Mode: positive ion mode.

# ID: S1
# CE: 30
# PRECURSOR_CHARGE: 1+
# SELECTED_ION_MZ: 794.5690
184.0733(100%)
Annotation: C45H81NO8P+; most likely C45H80NO8P as [M+H]+. No structure assigned. Likely class: Glycerophospholipids. Confidence 1.00. RT = 561 s.
Peaks:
  184.0733 C5H15NO4P+

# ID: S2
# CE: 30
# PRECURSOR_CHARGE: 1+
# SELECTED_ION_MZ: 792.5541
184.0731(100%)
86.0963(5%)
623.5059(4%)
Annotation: Best ion formula, uncertain: C45H79NO8P+. RT = 561 s.
Peaks:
  184.0731 C5H15NO4P+
  86.0963 C5H12N+

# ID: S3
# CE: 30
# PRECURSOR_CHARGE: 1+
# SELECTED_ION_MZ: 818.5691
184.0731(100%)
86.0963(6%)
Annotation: C47H81NO8P+; most likely C47H80NO8P as [M+H]+. No structure assigned. Likely class: Glycerophospholipids. Confidence 0.94. RT = 561 s.
Peaks:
  184.0731 C5H15NO4P+
  86.0963 C5H12N+

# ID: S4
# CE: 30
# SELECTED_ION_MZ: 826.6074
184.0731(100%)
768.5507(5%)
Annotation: No confident match or formula. RT = 561 s

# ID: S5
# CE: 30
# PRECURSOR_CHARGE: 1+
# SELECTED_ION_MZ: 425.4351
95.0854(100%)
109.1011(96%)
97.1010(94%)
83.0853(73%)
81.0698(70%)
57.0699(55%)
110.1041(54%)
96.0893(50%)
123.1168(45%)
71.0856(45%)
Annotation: C28H57O2+; most likely C28H56O2 as [M+H]+. No structure assigned. Likely class: Fatty Acyls. Confidence 0.86. RT = 561 s.
Peaks:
  123.1168 C9H15+
  109.1011 C8H13+
  97.1010 C7H13+
  95.0854 C7H11+
  83.0853 C6H11+
  81.0698 C6H9+
  71.0856 C5H11+
  57.0699 C4H9+
Ranked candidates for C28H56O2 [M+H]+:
  octacos-11-ene-1,28-diol, OCCCCCCCCCCC=CCCCCCCCCCCCCCCCCO, p=0.05
  16-hydroxy-26-methylheptacosan-2-one, CC(=O)CCCCCCCCCCCCCC(O)CCCCCCCCCC(C)C, p=0.04
  octacos-10-ene-1,12-diol, CCCCCCCCCCCCCCCCC(O)C=CCCCCCCCCCO, p=0.04
  5-hydroxyoctacosan-9-one, CCCCCCCCCCCCCCCCCCCC(=O)CCCC(O)CCCC, p=0.03
  something else, p=0.84

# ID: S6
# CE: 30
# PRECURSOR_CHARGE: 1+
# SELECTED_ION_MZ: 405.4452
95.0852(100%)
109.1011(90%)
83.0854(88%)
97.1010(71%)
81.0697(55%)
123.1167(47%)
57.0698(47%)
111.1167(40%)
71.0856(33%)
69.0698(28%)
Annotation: Best ion formula, uncertain: C29H57+. Confidence 0.88. RT = 561 s.
Peaks:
  123.1167 C9H15+
  111.1167 C8H15+
  109.1011 C8H13+
  97.1010 C7H13+
  95.0852 C7H11+
  83.0854 C6H11+
  81.0697 C6H9+
  71.0856 C5H11+
  69.0698 C5H9+
  57.0698 C4H9+

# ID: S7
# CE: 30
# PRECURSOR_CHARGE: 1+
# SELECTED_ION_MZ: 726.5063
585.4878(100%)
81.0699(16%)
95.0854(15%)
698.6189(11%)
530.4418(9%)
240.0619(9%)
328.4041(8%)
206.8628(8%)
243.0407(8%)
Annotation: Fragments are those of a phosphatidylethanolamine. Mass fits PE 35:4, C40H72NO8P, as [M+H]+. RT = 562 s.
Peaks:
  585.4878 C38H65O4+
  243.0407 C10H12O5P+
  240.0619 C7H15NO6P+
  95.0854 C7H11+
  81.0699 C6H9+

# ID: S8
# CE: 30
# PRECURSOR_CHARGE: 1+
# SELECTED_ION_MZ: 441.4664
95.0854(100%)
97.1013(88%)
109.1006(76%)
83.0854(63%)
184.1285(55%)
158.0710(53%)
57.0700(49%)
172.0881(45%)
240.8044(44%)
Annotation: Best ion formula, uncertain: C29H61O2+. Confidence 0.57. RT = 563 s.
Peaks:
  109.1006 C8H13+
  97.1013 C7H13+
  95.0854 C7H11+
  83.0854 C6H11+
  57.0700 C4H9+
Ranked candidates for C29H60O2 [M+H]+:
  Erythro-6,8-nonacosanediol, CCCCCCCCCCCCCCCCCCCCCC(O)CC(O)CCCCC, p=0.20
  nonacosane-1,10-diol, CCCCCCCCCCCCCCCCCCCC(O)CCCCCCCCCO, p=0.04
  nonacosane-3,10-diol, CCCCCCCCCCCCCCCCCCCC(O)CCCCCCC(O)CC, p=0.03
  nonacosane-1,18-diol, CCCCCCCCCCCC(O)CCCCCCCCCCCCCCCCCO, p=0.03
  nonacosane-9,10-diol, CCCCCCCCCCCCCCCCCCCC(O)C(O)CCCCCCCC, p=0.03
  something else, p=0.67

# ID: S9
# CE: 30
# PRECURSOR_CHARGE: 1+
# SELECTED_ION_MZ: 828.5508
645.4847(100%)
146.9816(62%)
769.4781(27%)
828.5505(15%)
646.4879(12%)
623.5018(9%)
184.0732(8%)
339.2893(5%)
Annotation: C46H80NNaO8P+; most likely C46H80NO8P as [M+Na]+. No structure assigned. Likely class: Glycerophospholipids. Confidence 0.96. RT = 564 s.
Peaks:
  828.5505 precursor
  769.4781 C43H71NaO8P+ (loss of C3H9N)
  623.5018 C41H67O4+
  339.2893 C21H39O3+
  146.9816 C2H5NaO4P+

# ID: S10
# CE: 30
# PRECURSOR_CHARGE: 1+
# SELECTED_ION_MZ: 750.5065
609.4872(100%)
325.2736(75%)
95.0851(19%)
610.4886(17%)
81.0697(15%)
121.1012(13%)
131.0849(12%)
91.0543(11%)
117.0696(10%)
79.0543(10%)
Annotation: [M+H]+ of PE 37:6, C42H72NO8P (rule-based lipid annotation). Only the total of carbons and double bonds is known. RT = 564 s.
Peaks:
  609.4872 C40H65O4+
  325.2736 C20H37O3+
  131.0849 C10H11+
  121.1012 C9H13+
  117.0696 C9H9+
  95.0851 C7H11+
  91.0543 C7H7+
  81.0697 C6H9+
  79.0543 C6H7+

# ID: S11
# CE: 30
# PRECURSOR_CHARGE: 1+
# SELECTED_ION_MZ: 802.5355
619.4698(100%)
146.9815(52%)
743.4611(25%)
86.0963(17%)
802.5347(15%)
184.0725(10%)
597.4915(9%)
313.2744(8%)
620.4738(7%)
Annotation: C44H78NNaO8P+; most likely C44H78NO8P as [M+Na]+. No structure assigned. Likely class: Glycerophospholipids. Confidence 0.97. RT = 564 s.
Peaks:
  802.5347 precursor
  743.4611 C41H69NaO8P+ (loss of C3H9N)
  146.9815 C2H5NaO4P+
  86.0963 C5H12N+

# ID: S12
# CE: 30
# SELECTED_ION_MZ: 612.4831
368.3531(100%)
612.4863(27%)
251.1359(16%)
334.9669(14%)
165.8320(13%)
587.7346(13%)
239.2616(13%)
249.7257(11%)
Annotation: Unknown. RT = 564 s

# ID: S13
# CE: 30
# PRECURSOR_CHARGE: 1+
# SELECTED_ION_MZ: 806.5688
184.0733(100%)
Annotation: [M+H]+ of PC 38:6, C46H80NO8P. Confidence 0.96. RT = 565 s.
Peaks:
  184.0733 C5H15NO4P+

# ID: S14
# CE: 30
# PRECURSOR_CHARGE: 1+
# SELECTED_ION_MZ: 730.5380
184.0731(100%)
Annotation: The ion is C40H77NO8P+. Likely class: Glycerophospholipids. Confidence 1.00. RT = 565 s.
Peaks:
  184.0731 C5H15NO4P+

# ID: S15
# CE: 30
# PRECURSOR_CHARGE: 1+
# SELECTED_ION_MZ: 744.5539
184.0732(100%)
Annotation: C41H79NO8P+; most likely C41H78NO8P as [M+H]+. No structure assigned. Likely class: Glycerophospholipids. Confidence 1.00. RT = 565 s.
Peaks:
  184.0732 C5H15NO4P+

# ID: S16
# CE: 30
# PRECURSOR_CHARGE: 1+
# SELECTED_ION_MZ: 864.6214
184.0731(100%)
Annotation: Not annotated. RT = 566 s

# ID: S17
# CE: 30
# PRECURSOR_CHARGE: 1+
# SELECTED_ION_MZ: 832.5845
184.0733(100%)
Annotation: C48H83NO8P+; most likely C48H82NO8P as [M+H]+. No structure assigned. Likely class: Glycerophospholipids. Confidence 0.99. RT = 567 s.
Peaks:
  184.0733 C5H15NO4P+

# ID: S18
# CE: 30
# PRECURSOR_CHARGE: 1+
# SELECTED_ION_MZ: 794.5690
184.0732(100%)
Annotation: C45H81NO8P+; most likely C45H80NO8P as [M+H]+. No structure assigned. Likely class: Glycerophospholipids. Confidence 1.00. RT = 567 s.
Peaks:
  184.0732 C5H15NO4P+

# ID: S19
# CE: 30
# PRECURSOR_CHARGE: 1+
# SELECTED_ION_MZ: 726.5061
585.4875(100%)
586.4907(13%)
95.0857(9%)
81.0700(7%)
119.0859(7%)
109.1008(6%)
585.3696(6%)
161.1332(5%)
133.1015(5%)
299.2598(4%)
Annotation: PE 35:4, C40H72NO8P, [M+H]+; phosphatidylethanolamine by its class-specific fragments. Only the total of carbons and double bonds is known. RT = 567 s.
Peaks:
  585.4875 C38H65O4+
  133.1015 C10H13+
  119.0859 C9H11+
  109.1008 C8H13+
  95.0857 C7H11+
  81.0700 C6H9+

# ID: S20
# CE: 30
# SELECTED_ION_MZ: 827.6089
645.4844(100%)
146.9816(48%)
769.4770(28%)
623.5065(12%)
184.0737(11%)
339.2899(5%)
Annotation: Unknown. RT = 568 s

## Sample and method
Organism: Caenorhabditis elegans
Instrument: Thermo Orbitrap ID-X Tribrid
Time: day 1 adult
Material: whole worms (day 1 adults)
Genotype: wild type
Medium: NGM plates with OP50, 51 mM NaCl
Method: positive mode lipidomics, C18
Sample: sample source: C.Elegans tissue
Dataset: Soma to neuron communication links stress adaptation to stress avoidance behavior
